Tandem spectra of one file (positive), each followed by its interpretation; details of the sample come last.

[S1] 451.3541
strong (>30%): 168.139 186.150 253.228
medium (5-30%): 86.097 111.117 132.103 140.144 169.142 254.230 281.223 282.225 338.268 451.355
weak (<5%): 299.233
Best ion formula, uncertain: C26H47N2O4+. Retention 7.2 min.
Annotated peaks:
m/z 86.097 C5H12N+
m/z 111.117 C8H15+
m/z 132.103 C6H14NO2+
m/z 140.144 C9H18N+
m/z 168.139 C10H18NO+
m/z 186.150 C10H20NO2+
m/z 253.228 C15H29N2O+
m/z 281.223 C16H29N2O2+
m/z 299.233 C16H31N2O3+
m/z 338.268 C20H36NO3+
m/z 451.355 precursor

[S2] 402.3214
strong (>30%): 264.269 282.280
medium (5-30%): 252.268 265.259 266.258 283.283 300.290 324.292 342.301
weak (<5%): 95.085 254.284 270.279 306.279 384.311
Likely formula C22H43NO5 ([M+H]+, ion C22H44NO5+). Likely class: Carboxylic acids and derivatives. Retention 7.3 min.
Possible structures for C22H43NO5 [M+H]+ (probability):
CCCCCCCCCCCCCCC(OC(C)=O)C(O)C(CO)NC(C)=O (0.18)
CCCCCCCCCCCCCCC(O)C(OC(C)=O)C(CO)NC(C)=O (0.08)
CCCCCCCCCCCCCCC(OC(C)=O)C(OC(C)=O)C(N)CO (0.04)
CCCCCCCCCCCCCCC(O)C(O)C(CO)N(C(C)=O)C(C)=O (0.04)
something else (0.66)
Annotated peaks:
m/z 252.268 C17H34N+
m/z 254.284 C17H36N+
m/z 264.269 C18H34N+
m/z 270.279 C17H36NO+
m/z 282.280 C18H36NO+
m/z 300.290 C18H38NO2+
m/z 306.279 C20H36NO+ loss of C2H8O4
m/z 342.301 C20H40NO3+ loss of C2H4O2

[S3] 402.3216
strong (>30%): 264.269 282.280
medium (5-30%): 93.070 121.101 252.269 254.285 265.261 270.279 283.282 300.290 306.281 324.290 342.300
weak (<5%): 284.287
Likely formula C22H43NO5 ([M+H]+, ion C22H44NO5+). Retention 7.3 min.
Possible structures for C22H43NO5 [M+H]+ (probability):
CCCCCCCCCCCCCCC(OC(C)=O)C(O)C(CO)NC(C)=O (0.18)
CCCCCCCCCCCCCCC(O)C(OC(C)=O)C(CO)NC(C)=O (0.08)
CCCCCCCCCCCCCCC(OC(C)=O)C(OC(C)=O)C(N)CO (0.04)
CCCCCCCCCCCCCCC(O)C(O)C(CO)N(C(C)=O)C(C)=O (0.04)
something else (0.66)
Annotated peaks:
m/z 93.070 C7H9+
m/z 121.101 C9H13+
m/z 252.269 C17H34N+
m/z 254.285 C17H36N+
m/z 264.269 C18H34N+
m/z 270.279 C17H36NO+
m/z 282.280 C18H36NO+
m/z 300.290 C18H38NO2+
m/z 324.290 C20H38NO2+ loss of C2H6O3
m/z 342.300 C20H40NO3+ loss of C2H4O2

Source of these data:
Species: Kyphosus
Mass spectrometer: maXis
Preparation in this study: Digesta homogenized in 50% MeOH/H2O (1:20 w/v), extracted at 4 C, dried, reconstituted with sulfadimethoxine internal standard. Kinetex polar C18 column, water/acetonitrile with 0.1% formic acid, Bruker maXis HD qToF, ESI positive, DDA.
Material: gut digesta
Extract: 50% MeOH/H2O
Method: polar C18, ESI positive, DDA, maXis HD
Gut section: stomach
Project: Fishgut Samples from Kona June 2019
Tags: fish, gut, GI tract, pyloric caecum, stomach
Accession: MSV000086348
